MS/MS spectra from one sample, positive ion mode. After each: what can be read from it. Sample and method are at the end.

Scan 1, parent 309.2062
221.1538 [100] "C14H21O2+ loss of C4H8O2", 277.1800 [18] "C17H25O3+ loss of CH4O", 203.1432 [12] "C14H19O+ loss of C4H10O3", 235.1694 [5] "C15H23O2+ loss of C3H6O2", 145.0860 [4] "C7H13O3+ loss of C11H16O"
Ion formula C18H29O4+; adduct and structure open. (p = 0.98). Elutes at 628 s.

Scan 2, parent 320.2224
176.0708 [100] "C10H10NO2+ loss of C9H20O", 85.1014 [69] "C6H13+", 149.0235 [21] "C8H5O3+ loss of C11H25N", 194.0813 [8] "C10H12NO3+ loss of C9H18", 133.0285 [5] "C8H5O2+ loss of C11H25NO", 320.2241 [5] "precursor", 163.1484 [4] "C12H19+ loss of C7H11NO3"
Ion C19H30NO3+, likely [M+H]+ of C19H29NO3; structure open. (p = 0.95). Elutes at 624 s.

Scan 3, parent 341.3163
313.3217 [100] "C19H41N2O+ loss of CO", 212.1647 [86] "C12H22NO2+ loss of C8H19N", 172.1698 [43] "C10H22NO+ loss of C10H19NO", 170.1542 [39] "C10H20NO+ loss of C10H21NO", 142.1592 [37] "C9H20N+ loss of C11H21NO2", 341.3167 [13] "precursor", 184.1699 [5] "C11H22NO+ loss of C9H19NO"
Ion C20H41N2O2+, likely [M+H]+ of C20H40N2O2; structure open. (p = 0.99). Elutes at 622 s.

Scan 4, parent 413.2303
156.9899 [100] "C2H6O6P+", 213.0525 [52] "C6H14O6P+", 138.9792 [38] "C2H4O5P+", 313.1414 [36] "C12H26O7P+ loss of C6H12O", 83.0858 [22] "C6H11+", 98.9843 [18] "H4O4P+", 101.0962 [16] "C6H13O+", 125.0000 [11] "C2H6O4P+", 183.0055 [9] "C4H8O6P+", 257.0788 [8] "C8H18O7P+ loss of C10H20O"
Ion C18H38O8P+, likely [M+H]+ of C18H37O8P; structure open. (p = 0.95). Elutes at 618 s.
Candidates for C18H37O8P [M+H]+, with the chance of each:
  CCCCOCCOP(=O)(OCCOCCCC)OCC(=O)OCCCC (in silico) (0.17)
  something else (0.83)

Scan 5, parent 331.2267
199.1327 [100] "C11H19O3+ loss of C10H12", 331.2268 [91] "precursor", 97.0649 [83] "C6H9O+", 93.0701 [74] "C7H9+", 81.0701 [74] "C6H9+", 119.0856 [69] "C9H11+", 213.1474 [67], 215.1643 [62] "C12H23O3+ loss of C9H8", 131.0856 [62] "C10H11+", 95.0856 [60] "C7H11+"
Ion formula C21H31O3+; adduct and structure open. (p = 0.99). Elutes at 622 s.

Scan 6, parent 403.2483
133.1014 [100] "C10H13+", 403.2476 [81] "precursor", 95.0857 [79] "C7H11+", 161.1327 [43] "C12H17+", 107.0855 [40] "C8H11+", 105.0702 [39] "C8H9+", 371.2220 [38] "C23H31O4+ loss of CH4O", 119.0857 [35] "C9H11+", 109.1012 [32] "C8H13+", 81.0702 [30] "C6H9+"
Ion formula C24H35O5+; adduct and structure open. (p = 1.00). Elutes at 626 s.

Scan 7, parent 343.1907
149.0600 [100] "C9H9O2+ loss of C12H18O2", 109.0650 [25] "C7H9O+", 343.1911 [17] "precursor", 201.0913 [17] "C13H13O2+ loss of C8H14O2", 81.0701 [15] "C6H9+", 161.0963 [10] "C11H13O+ loss of C10H14O3", 107.0493 [9] "C7H7O+", 93.0700 [9] "C7H9+", 91.0544 [8] "C7H7+", 311.1647 [8] "C20H23O3+ loss of CH4O"
Ion formula C21H27O4+; adduct and structure open. (p = 1.00). Elutes at 630 s.

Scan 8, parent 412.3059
161.0963 [100] "C11H13O+", 91.0544 [83] "C7H7+", 117.0700 [80] "C9H9+", 133.1013 [76] "C10H13+", 131.0857 [76] "C10H11+", 183.1170 [74] "C14H15+", 157.1013 [72] "C12H13+", 105.0700 [71] "C8H9+", 119.0857 [69] "C9H11+", 147.1170 [69] "C11H15+"
Ion formula C23H42NO5+; adduct and structure open. (p = 0.97). Elutes at 624 s.

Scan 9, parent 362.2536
111.0443 [100] "C6H7O2+", 115.0755 [59] "C6H11O2+", 143.0705 [56] "C7H11O3+", 161.0814 [52] "C7H13O4+", 129.0548 [46] "C6H9O3+", 153.1276 [40] "C10H17O+", 185.1537 [27] "C11H21O2+ loss of C7H15NO4", 101.0599 [26] "C5H9O2+", 135.1170 [25] "C10H15+", 331.2132 [20]
Ion C18H36NO6+, likely [M+NH4]+ of C18H32O6; structure open. Likely class: Fatty Acyls. (p = 0.96). Elutes at 621 s.

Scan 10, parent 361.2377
109.0649 [100] "C7H9O+", 95.0856 [59] "C7H11+", 135.0805 [28] "C9H11O+", 81.0701 [24] "C6H9+", 93.0700 [23] "C7H9+", 91.0543 [23] "C7H7+", 131.0857 [21] "C10H11+", 95.0492 [19] "C6H7O+", 123.0805 [18] "C8H11O+", 79.0545 [18] "C6H7+"
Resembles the [M+H]+ spectrum of Hydrocortisone (CC12CCC(=O)C=C1CCC1C2C(O)CC2(C)C1CCC2(O)C(=O)CO, m/z 363.2166); the precursor differs by +CH2 -O. So [M+H]+ of C22H32O4. The formula is firmer than the structure. Elutes at 631 s.

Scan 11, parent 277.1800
277.1804 [100] "precursor", 203.1433 [79] "C14H19O+ loss of C3H6O2", 161.0963 [46] "C11H13O+ loss of C6H12O2", 221.1178 [34] "C13H17O3+ loss of C4H8", 221.1532 [23] "C14H21O2+ loss of C3H4O", 217.1590 [22] "C15H21O+ loss of C2H4O2", 245.1539 [12] "C16H21O2+ loss of CH4O", 147.0805 [7] "C10H11O+ loss of C7H14O2", 179.1068 [7] "C11H15O2+ loss of C6H10O", 119.0856 [5] "C9H11+ loss of C8H14O3"
Ion formula C17H25O3+; adduct and structure open. (p = 1.00). Elutes at 628 s.

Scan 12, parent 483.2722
311.2585 [100] "C19H35O3+ loss of C3H9O6P", 155.0106 [12] "C3H8O5P+", 228.2043 [12], 227.2009 [9] "C14H27O2+", 81.0701 [8] "C6H9+", 95.0857 [8] "C7H11+", 98.9843 [8] "H4O4P+", 121.1013 [6] "C9H13+", 83.0858 [6] "C6H11+", 447.2510 [6] "C22H40O7P+ loss of 2 H2O"
Ion C22H44O9P+, likely [M+H]+ of C22H43O9P; structure open. (p = 0.98). Elutes at 630 s.

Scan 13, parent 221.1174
165.0548 [100] "C9H9O3+ loss of C4H8", 221.1173 [97] "precursor", 179.1069 [78] "C11H15O2+ loss of C2H2O", 161.0963 [65] "C11H13O+ loss of C2H4O2", 137.0599 [20] "C8H9O2+ loss of C5H8O", 203.1066 [18] "C13H15O2+ loss of H2O", 175.1120 [16] "C12H15O+ loss of CH2O2", 147.1171 [8] "C11H15+ loss of C2H2O3", 105.0700 [7] "C8H9+ loss of C5H8O3", 133.1015 [7] "C10H13+ loss of C3H4O3"
Ion formula C13H17O3+; adduct and structure open. (p = 1.00). Elutes at 617 s.

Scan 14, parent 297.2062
209.1173 [100] "C12H17O3+ loss of C5H12O", 265.1800 [82] "C16H25O3+ loss of CH4O", 297.2067 [31] "precursor", 167.1068 [5] "C10H15O2+ loss of C7H14O2"
Ion C17H29O4+, likely [M+H]+ of C17H28O4; structure open. (p = 0.74). Elutes at 623 s.

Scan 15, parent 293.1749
129.0547 [100] "C6H9O3+ loss of C11H16O", 261.1489 [90] "C16H21O3+ loss of CH4O", 101.0599 [84] "C5H9O2+ loss of C12H16O2", 233.1539 [72] "C15H21O2+ loss of C2H4O2", 191.1068 [15] "C12H15O2+ loss of C5H10O2", 149.0236 [5] "C8H5O3+ loss of C9H20O", 95.0857 [5] "C7H11+ loss of C10H14O4", 293.1774 [4] "precursor"
Ion C17H25O4+, likely [M+H]+ of C17H24O4; structure open. (p = 1.00). Elutes at 633 s.
Candidates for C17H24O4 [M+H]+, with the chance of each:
  COC(=O)CCCC(=O)c1cc(C(C)C)c(OC)cc1C (0.11)
  methyl 5-(4-ethoxy-2,3,6-trimethylphenyl)-5-oxopentanoate, CCOc1cc(C)c(C(=O)CCCC(=O)OC)c(C)c1C (0.06)
  something else (0.83)

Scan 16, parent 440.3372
163.0756 [100] "C10H11O2+", 179.1070 [91] "C11H15O2+", 195.1015 [70] "C11H15O3+", 119.0857 [66] "C9H11+", 147.1171 [58] "C11H15+", 81.0701 [51] "C6H9+", 155.0703 [48] "C8H11O3+", 93.0699 [46] "C7H9+", 87.0443 [44] "C4H7O2+", 105.0700 [42] "C8H9+"
Ion formula probably C25H46NO5+. (p = 0.72). Elutes at 622 s.

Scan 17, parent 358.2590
217.1437 [100] "C11H21O4+ loss of C8H15NO", 139.1119 [88] "C9H15O+", 121.1013 [65] "C9H13+", 143.1068 [51] "C8H15O2+", 149.0963 [22] "C10H13O+", 81.0701 [18] "C6H9+", 277.1802 [16] "C17H25O3+ loss of C2H11NO2", 239.1644 [14] "C14H23O3+ loss of C5H13NO2", 93.0700 [13] "C7H9+", 199.1328 [11] "C11H19O3+ loss of C8H17NO2"
Ion formula C19H36NO5+; adduct and structure open. (p = 0.91). Elutes at 629 s.

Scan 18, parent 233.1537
159.1171 [100] "C12H15+ loss of C3H6O2", 201.1276 [80] "C14H17O+ loss of CH4O", 183.1171 [78] "C14H15+ loss of CH6O2", 233.1540 [70] "precursor", 173.1328 [49] "C13H17+ loss of C2H4O2", 91.0544 [38] "C7H7+ loss of C8H14O2", 141.0700 [37], 157.1014 [37] "C12H13+ loss of C3H8O2", 117.0700 [35] "C9H9+ loss of C6H12O2", 131.0857 [34] "C10H11+ loss of C5H10O2"
Ion formula C15H21O2+; adduct and structure open. (p = 1.00) May be an in-source fragment of scan 15. Elutes at 634 s.

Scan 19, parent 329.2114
329.2117 [100] "precursor", 109.0649 [59] "C7H9O+", 165.0912 [47] "C10H13O2+ loss of C11H16O", 297.1848 [44] "C20H25O2+ loss of CH4O", 95.0857 [33] "C7H11+", 81.0701 [31] "C6H9+", 279.1746 [30] "C20H23O+ loss of CH6O2", 105.0700 [26] "C8H9+", 131.0857 [26] "C10H11+ loss of C11H18O3", 93.0700 [25] "C7H9+"
Ion formula C21H29O3+; adduct and structure open. (p = 1.00). Elutes at 631 s.

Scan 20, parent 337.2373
305.2114 [100] "C19H29O3+ loss of CH4O", 163.1119 [21] "C11H15O+ loss of C9H18O3", 93.0700 [16] "C7H9+", 121.0649 [14] "C8H9O+", 107.0856 [14] "C8H11+", 135.0805 [13] "C9H11O+", 195.1380 [10] "C12H19O2+ loss of C8H14O2", 95.0856 [10] "C7H11+", 81.0701 [8] "C6H9+", 109.1013 [8] "C8H13+"
Ion formula C20H33O4+; adduct and structure open. (p = 1.00). Elutes at 623 s.

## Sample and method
Source given for the study: Ocean Environmental Samples
Instrument: Q Exactive
Method: Q Exactive
Project: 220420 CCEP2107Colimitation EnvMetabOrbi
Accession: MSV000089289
